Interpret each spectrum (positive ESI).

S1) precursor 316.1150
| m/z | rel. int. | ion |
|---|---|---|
| 83.060 | 9 |  |
| 84.044 | 25 | C4H6NO+ |
| 97.101 | 14 | C7H13+ |
| 101.071 | 19 |  |
| 113.096 | 13 | C7H13O+ |
| 125.096 | 34 | C8H13O+ |
| 129.066 | 36 |  |
| 130.050 | 100 | C5H8NO3+ |
| 142.123 | 12 | C8H16NO+ |
| 147.076 | 44 |  |
| 149.060 | 13 | C9H9O2+ |
| 254.139 | 10 |  |
| 271.165 | 26 |  |
| 316.116 | 10 | C15H19NNaO5+ (precursor) |
Call: Ion C15H19NNaO5+, likely [M+Na]+ of C15H19NO5; structure open. Likely class: Carboxylic acids and derivatives. Another ion of the same compound would help confirm this. Estimated probability 0.91. Eluted at 3.1 min.

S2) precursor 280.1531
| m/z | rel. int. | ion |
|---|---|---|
| 69.070 | 28 | C5H9+ |
| 73.065 | 3 |  |
| 97.065 | 5 | C6H9O+ |
| 115.075 | 6 |  |
| 120.081 | 100 | C8H10N+ |
| 121.084 | 4 |  |
| 131.049 | 4 | C9H7O+ |
| 149.060 | 2 | C9H9O2+ |
| 166.086 | 76 | C9H12NO2+ |
| 167.090 | 3 |  |
| 216.139 | 3 | C14H18NO+ loss of CH2O2 + H2O |
| 262.143 | 22 | C15H20NO3+ loss of H2O |
| 263.145 | 2 |  |
| 280.154 | 3 | C15H22NO4+ (precursor) |
Call: Level 3: related to the [M+H]+ ion of 3-hydroxydecanoyl phenylalanine, CCCCCCCC(O)CC(=O)NC(Cc1ccccc1)C(=O)O, with -C4H8 (-56.0626 Da). Likely C15H21NO4, observed as [M+H]+. Reads as C4H8 fewer (shorter chain). The link is tentative. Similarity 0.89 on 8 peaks. Eluted at 3.2 min.

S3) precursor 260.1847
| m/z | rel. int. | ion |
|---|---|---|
| 55.055 | 10 | C4H7+ |
| 72.081 | 84 | C4H10N+ |
| 97.101 | 18 | C7H13+ |
| 118.086 | 100 | C5H12NO2+ |
| 119.085 | 9 |  |
| 125.096 | 14 | C8H13O+ |
| 161.096 | 8 |  |
| 165.091 | 10 |  |
| 189.091 | 14 |  |
| 196.169 | 70 | C12H22NO+ loss of CH2O2 + H2O |
| 207.101 | 17 |  |
| 214.180 | 38 | C12H24NO2+ loss of CH2O2 |
| 225.112 | 15 |  |
| 242.175 | 35 | C13H24NO3+ loss of H2O |
Call: Level 3: related to the [M+H]+ ion of 3-hydroxynonanoyl valine, CCCCCCC(O)CC(=O)NC(C(=O)O)C(C)C, with -CH2 (-14.0157 Da). So [M+H]+ of C13H25NO4. Treat the relationship as a lead only. Eluted at 3.2 min.

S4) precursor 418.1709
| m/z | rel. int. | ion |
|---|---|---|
| 81.070 | 5 | C6H9+ |
| 85.028 | 12 | C4H5O2+ |
| 107.049 | 31 | C7H7O+ |
| 119.085 | 5 | C9H11+ |
| 133.101 | 8 | C10H13+ |
| 137.132 | 5 | C10H17+ |
| 143.085 | 5 | C11H11+ |
| 161.096 | 21 | C11H13O+ |
| 165.091 | 99 | C10H13O2+ |
| 179.107 | 5 | C11H15O2+ |
| 189.091 | 25 | C12H13O2+ |
| 197.081 | 11 | C10H13O4+ |
| 207.101 | 100 | C12H15O3+ |
| 225.112 | 67 | C12H17O4+ |
Call: Ion C18H28NO10+, likely [M+NH4]+ of C18H24O10; structure open. Estimated probability 0.97. Eluted at 3.2 min.

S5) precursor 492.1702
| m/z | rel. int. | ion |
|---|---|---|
| 125.096 | 9 | C8H13O+ |
| 179.070 | 27 | C10H11O3+ |
| 203.110 | 26 |  |
| 220.137 | 8 |  |
| 221.081 | 57 | C12H13O4+ |
| 235.096 | 7 | C13H15O4+ |
| 239.091 | 87 | C12H15O5+ |
| 263.091 | 21 | C14H15O5+ |
| 263.127 | 6 | C15H19O4+ |
| 281.101 | 100 | C14H17O6+ |
| 282.105 | 7 |  |
| 299.112 | 67 | C14H19O7+ |
| 421.112 | 7 | C20H21O10+ loss of H9NO3 |
| 439.124 | 13 | C20H23O11+ loss of 2 H2O + NH3 |
Call: Ion C20H30NO13+, likely [M+NH4]+ of C20H26O13; structure open. Estimated probability 0.99. Eluted at 3.3 min.

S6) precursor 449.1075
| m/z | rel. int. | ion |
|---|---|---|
| 61.040 | 3 |  |
| 93.070 | 2 |  |
| 133.101 | 2 |  |
| 135.117 | 2 |  |
| 147.044 | 15 | C9H7O2+ |
| 149.133 | 8 |  |
| 153.018 | 23 | C7H5O4+ |
| 171.029 | 9 | C7H7O5+ |
| 175.148 | 2 |  |
| 176.152 | 2 |  |
| 177.128 | 2 |  |
| 195.138 | 3 |  |
| 273.075 | 100 | C15H13O5+ |
| 274.079 | 8 |  |
Call: The ion is C21H21O11+. Likely class: Flavonoids. Estimated probability 0.98. Eluted at 3.3 min.

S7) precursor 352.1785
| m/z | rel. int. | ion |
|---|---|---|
| 61.011 | 10 | C2H5S+ |
| 81.070 | 7 | C6H9+ |
| 83.086 | 10 | C6H11+ |
| 85.028 | 36 | C4H5O2+ |
| 97.101 | 32 | C7H13+ |
| 107.085 | 7 | C8H11+ |
| 125.096 | 58 | C8H13O+ |
| 143.107 | 16 | C8H15O2+ |
| 149.132 | 6 | C11H17+ |
| 203.110 | 100 | C10H19O2S+ |
| 204.114 | 6 |  |
| 298.147 | 14 | C15H24NO3S+ loss of 3 H2O |
| 334.168 | 22 | C15H28NO5S+ loss of H2O |
| 352.175 | 12 | C15H30NO6S+ (precursor) |
Call: Formula C15H29NO6S ([M+H]+), rings plus double bonds: 2. No structure assigned. Eluted at 3.3 min.

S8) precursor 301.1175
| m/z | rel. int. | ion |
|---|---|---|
| 81.070 | 12 | C6H9+ |
| 85.028 | 11 | C4H5O2+ |
| 97.101 | 10 |  |
| 107.085 | 10 | C8H11+ |
| 119.085 | 9 | C9H11+ |
| 133.101 | 9 | C10H13+ |
| 159.076 | 18 | C6H11N2O3+ |
| 227.081 | 9 | C13H11N2O2+ loss of C3H6O2 |
| 227.118 | 19 | C14H15N2O+ loss of C2H2O3 |
| 255.113 | 100 | C15H15N2O2+ loss of CH2O2 |
| 256.096 | 9 | C15H14NO3+ loss of CH3NO |
| 283.107 | 11 | C16H15N2O3+ loss of H2O |
| 283.165 | 10 |  |
| 301.118 | 10 | C16H17N2O4+ (precursor) |
Call: Tentative composition C16H17N2O4+. Estimated probability 0.66. Eluted at 3.3 min.

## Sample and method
Sample origin: Homo sapiens
MS platform: Q Exactive
Preparation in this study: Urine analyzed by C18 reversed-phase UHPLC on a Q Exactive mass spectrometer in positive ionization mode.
Sample: clinical group: healthy; material: urine; method: C18 RP-UHPLC positive mode, Q Exactive
Title: SEED Grants - - Urine
